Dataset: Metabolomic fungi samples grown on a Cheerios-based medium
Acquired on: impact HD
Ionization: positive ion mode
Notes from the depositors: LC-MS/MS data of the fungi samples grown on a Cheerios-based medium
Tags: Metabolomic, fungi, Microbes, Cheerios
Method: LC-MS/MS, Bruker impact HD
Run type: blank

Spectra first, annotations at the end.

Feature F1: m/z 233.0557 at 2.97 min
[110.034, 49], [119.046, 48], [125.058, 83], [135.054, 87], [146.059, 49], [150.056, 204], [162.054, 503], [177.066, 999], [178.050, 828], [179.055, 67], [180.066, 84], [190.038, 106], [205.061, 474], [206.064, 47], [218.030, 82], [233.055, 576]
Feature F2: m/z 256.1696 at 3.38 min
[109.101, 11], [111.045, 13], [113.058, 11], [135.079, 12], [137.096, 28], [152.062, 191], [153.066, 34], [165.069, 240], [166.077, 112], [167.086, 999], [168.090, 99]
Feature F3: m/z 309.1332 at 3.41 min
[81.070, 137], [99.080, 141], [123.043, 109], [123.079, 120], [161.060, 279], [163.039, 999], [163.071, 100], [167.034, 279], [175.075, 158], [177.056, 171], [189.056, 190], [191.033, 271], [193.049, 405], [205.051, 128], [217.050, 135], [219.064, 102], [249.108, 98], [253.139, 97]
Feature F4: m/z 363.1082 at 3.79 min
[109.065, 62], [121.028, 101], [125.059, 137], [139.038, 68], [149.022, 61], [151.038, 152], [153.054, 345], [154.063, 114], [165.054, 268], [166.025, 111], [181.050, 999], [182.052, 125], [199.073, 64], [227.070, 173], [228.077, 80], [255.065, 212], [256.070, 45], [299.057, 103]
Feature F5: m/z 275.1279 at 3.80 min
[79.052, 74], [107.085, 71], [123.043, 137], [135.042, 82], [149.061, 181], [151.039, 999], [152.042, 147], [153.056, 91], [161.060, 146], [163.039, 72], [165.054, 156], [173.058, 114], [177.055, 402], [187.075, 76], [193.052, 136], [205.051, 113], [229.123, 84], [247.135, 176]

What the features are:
F1 (233.0557): Likely formula C11H8N2O4 ([M+H]+, ion C11H9N2O4+).
F2 (256.1696): Ion formula C17H22NO+; adduct and structure open. Class: Benzene and substituted derivatives. (p = 1.00)
F3 (309.1332): C16H20O6, [M+H]+: 5,13,15-trihydroxy-9-methyl-10-oxabicyclo[10.4.0]hexadeca-1(12),13,15-triene-3,11-dione or an isomer (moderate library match). CC1CCCC(O)CC(=O)Cc2cc(O)cc(O)c2C(=O)O1
F4 (363.1082): Likely formula C18H18O8 ([M+H]+, ion C18H19O8+). (p = 0.93)
F5 (275.1279): Ion formula C16H19O4+; adduct and structure open. (p = 1.00)
